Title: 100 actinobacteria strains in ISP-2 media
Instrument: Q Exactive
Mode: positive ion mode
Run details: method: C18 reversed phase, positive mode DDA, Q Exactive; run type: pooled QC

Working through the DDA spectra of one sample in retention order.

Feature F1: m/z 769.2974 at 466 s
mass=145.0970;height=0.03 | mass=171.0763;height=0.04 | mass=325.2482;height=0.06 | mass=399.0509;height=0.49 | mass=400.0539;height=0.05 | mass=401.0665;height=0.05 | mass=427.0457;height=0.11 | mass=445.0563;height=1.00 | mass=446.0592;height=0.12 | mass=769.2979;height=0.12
Unknown.

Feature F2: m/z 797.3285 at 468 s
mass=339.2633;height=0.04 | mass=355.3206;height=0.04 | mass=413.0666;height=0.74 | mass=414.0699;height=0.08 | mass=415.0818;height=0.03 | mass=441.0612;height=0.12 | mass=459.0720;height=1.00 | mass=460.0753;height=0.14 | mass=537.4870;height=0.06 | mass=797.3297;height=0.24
Unknown.

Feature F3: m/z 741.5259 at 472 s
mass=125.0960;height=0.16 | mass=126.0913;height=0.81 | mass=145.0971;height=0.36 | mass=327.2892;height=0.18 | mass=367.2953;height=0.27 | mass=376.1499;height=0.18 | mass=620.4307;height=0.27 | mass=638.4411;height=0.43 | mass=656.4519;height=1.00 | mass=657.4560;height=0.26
Likely formula C40H69NO10 ([M+NH4]+, ion C40H73N2O10+).
Chance of each structure for C40H69NO10 [M+NH4]+: COC1CC(CC2CCC(C)C(C(C)C(N)=O)O2)OC2(OC(C)(C3CCC(C)(C4OC(C5OC(O)(CO)C(C)CC5C)CC4C)O3)CC2C)C1C (in silico) 13%; COC1CC(CC(O)CCC(C)C=C(C)C(N)=O)OC2(OC(C)(C3CCC(C)(C4OC(C5OC(O)(CO)C(C)CC5C)CC4C)O3)CC2C)C1C (in silico) 3%; not listed 84%
Fragment ions: m/z 125.0960 C8H13O+; m/z 126.0913 C7H12NO+; m/z 145.0971 C6H13N2O2+; m/z 327.2892 C20H39O3+; m/z 367.2953 C21H39N2O3+; m/z 376.1499 C20H24O7+•; m/z 638.4411 C39H60NO6+ loss of CH13NO4; m/z 656.4519 C39H62NO7+ loss of CH11NO3

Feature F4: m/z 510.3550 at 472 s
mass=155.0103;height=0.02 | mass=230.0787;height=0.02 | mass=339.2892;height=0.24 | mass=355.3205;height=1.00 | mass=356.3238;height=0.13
Composition C25H53NO7P+; not identified further.
Fragment ions: m/z 339.2892 C21H39O3+ loss of C4H14NO4P; m/z 355.3205 C22H43O3+ loss of C3H10NO4P

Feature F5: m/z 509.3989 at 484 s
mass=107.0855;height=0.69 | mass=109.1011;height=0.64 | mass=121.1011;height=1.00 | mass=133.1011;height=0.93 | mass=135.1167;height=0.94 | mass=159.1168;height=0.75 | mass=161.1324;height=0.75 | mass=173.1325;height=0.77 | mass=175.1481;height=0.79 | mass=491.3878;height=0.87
Likely formula C34H52O3 ([M+H]+, ion C34H53O3+).
Fragment ions: m/z 107.0855 C8H11+; m/z 109.1011 C8H13+; m/z 121.1011 C9H13+; m/z 133.1011 C10H13+; m/z 135.1167 C10H15+; m/z 159.1168 C12H15+; m/z 161.1324 C12H17+; m/z 173.1325 C13H17+; m/z 175.1481 C13H19+; m/z 491.3878 C34H51O2+ loss of H2O

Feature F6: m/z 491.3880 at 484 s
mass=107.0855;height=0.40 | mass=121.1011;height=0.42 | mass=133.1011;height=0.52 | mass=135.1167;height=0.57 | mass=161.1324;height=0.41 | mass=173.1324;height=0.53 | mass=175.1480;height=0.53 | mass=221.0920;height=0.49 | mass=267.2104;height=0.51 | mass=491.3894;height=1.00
Composition C34H51O2+; not identified further. Another ion of the same compound would help confirm this.
Fragment ions: m/z 107.0855 C8H11+; m/z 121.1011 C9H13+; m/z 133.1011 C10H13+; m/z 135.1167 C10H15+; m/z 161.1324 C12H17+; m/z 173.1324 C13H17+; m/z 175.1480 C13H19+; m/z 267.2104 C20H27+; m/z 491.3894 C34H51O2+ precursor

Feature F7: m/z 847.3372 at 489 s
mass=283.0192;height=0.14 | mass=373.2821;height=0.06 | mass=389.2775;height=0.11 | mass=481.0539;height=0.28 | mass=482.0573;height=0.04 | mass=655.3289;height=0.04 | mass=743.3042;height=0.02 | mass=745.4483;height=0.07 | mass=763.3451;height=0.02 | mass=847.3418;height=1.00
No confident match or formula.

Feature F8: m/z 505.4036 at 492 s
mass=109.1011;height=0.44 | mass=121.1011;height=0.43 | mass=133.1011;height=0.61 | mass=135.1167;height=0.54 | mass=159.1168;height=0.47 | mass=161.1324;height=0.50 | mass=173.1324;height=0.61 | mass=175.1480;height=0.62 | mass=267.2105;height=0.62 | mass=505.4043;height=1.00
Tentative composition C35H53O2+. Another ion of the same compound would help confirm this.
Fragment ions: m/z 109.1011 C8H13+; m/z 121.1011 C9H13+; m/z 133.1011 C10H13+; m/z 135.1167 C10H15+; m/z 159.1168 C12H15+; m/z 161.1324 C12H17+; m/z 173.1324 C13H17+; m/z 175.1480 C13H19+; m/z 267.2105 C20H27+; m/z 505.4043 C35H53O2+ precursor

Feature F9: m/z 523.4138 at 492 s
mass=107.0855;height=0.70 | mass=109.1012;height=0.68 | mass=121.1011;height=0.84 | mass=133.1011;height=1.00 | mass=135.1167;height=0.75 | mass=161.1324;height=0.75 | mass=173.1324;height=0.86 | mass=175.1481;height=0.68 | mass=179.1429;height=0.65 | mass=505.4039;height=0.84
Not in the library, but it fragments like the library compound (CC(=CCCC(C)C1CCC2(C)C3=CCC4C(C)(C)C(=O)CCC4(C)C3CCC12C)C(=O)O) offset by +68.0626 = +C5H8. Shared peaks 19, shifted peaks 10. So [M+H]+ of C35H54O3. The link is tentative.
Fragment ions: m/z 107.0855 C8H11+; m/z 109.1012 C8H13+; m/z 121.1011 C9H13+; m/z 133.1011 C10H13+; m/z 135.1167 C10H15+; m/z 161.1324 C12H17+; m/z 173.1324 C13H17+; m/z 175.1481 C13H19+; m/z 179.1429 C12H19O+; m/z 505.4039 C35H53O2+ loss of H2O

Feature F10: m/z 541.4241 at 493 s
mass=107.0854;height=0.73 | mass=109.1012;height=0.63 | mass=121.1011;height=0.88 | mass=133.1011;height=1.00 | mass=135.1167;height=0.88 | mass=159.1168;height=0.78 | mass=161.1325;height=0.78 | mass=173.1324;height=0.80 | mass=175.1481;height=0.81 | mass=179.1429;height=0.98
Tentative composition C35H57O4+.
Fragment ions: m/z 107.0854 C8H11+; m/z 109.1012 C8H13+; m/z 121.1011 C9H13+; m/z 133.1011 C10H13+; m/z 135.1167 C10H15+; m/z 159.1168 C12H15+; m/z 161.1325 C12H17+; m/z 173.1324 C13H17+; m/z 175.1481 C13H19+; m/z 179.1429 C12H19O+

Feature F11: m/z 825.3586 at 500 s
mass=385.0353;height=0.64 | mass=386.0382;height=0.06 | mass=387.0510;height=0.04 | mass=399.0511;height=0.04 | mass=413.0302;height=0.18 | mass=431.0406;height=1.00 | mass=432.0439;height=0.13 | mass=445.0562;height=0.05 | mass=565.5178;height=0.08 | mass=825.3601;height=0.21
Unknown.

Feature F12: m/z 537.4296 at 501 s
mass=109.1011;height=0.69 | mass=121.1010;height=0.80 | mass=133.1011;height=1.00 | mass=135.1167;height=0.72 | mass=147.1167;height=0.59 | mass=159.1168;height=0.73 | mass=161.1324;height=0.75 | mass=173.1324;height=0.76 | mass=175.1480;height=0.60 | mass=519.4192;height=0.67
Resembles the [M+H]+ spectrum of Dehydroeburicoic acid (C=C(CCC(C(=O)O)C1CCC2(C)C3=CCC4C(C)(CCC(O)C4(C)C)C3=CCC12C)C(C)C, m/z 469.3676); the precursor differs by +C5H8. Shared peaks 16, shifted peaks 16. Ion C36H57O3+, neutral C36H56O3. Treat the relationship as a lead only.
Fragment ions: m/z 109.1011 C8H13+; m/z 121.1010 C9H13+; m/z 133.1011 C10H13+; m/z 135.1167 C10H15+; m/z 147.1167 C11H15+; m/z 159.1168 C12H15+; m/z 161.1324 C12H17+; m/z 173.1324 C13H17+; m/z 175.1480 C13H19+

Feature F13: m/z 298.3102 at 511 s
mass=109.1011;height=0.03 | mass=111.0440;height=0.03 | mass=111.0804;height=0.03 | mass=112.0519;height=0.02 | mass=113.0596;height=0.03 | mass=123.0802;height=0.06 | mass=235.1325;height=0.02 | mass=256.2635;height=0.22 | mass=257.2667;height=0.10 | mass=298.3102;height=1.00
Composition C19H40NO+; not identified further.
Chance of each structure for C19H39NO [M+H]+: Hexadecanoic acid propylamide, CCCCCCCCCCCCCCCC(=O)NCCC 14%; Palmitoylisopropylamide, CCCCCCCCCCCCCCCC(=O)NC(C)C 6%; not listed 80%
Fragment ions: m/z 109.1011 C8H13+ loss of C11H27NO; m/z 111.0804 C7H11O+ loss of C12H29N; m/z 256.2635 C16H34NO+ loss of C3H6; m/z 298.3102 C19H40NO+ precursor

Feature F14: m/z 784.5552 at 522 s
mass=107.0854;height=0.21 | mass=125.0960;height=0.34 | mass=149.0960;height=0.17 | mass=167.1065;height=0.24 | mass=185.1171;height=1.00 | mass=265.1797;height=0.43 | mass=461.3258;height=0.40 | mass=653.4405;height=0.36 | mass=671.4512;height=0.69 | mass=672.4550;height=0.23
Likely formula C43H74O11 ([M+NH4]+, ion C43H78NO11+).
Fragment ions: m/z 107.0854 C8H11+; m/z 125.0960 C8H13O+; m/z 149.0960 C10H13O+; m/z 167.1065 C10H15O2+; m/z 185.1171 C10H17O3+; m/z 265.1797 C16H25O3+; m/z 461.3258 C28H45O5+; m/z 653.4405 C40H61O7+ loss of C3H17NO4; m/z 671.4512 C40H63O8+ loss of C3H15NO3
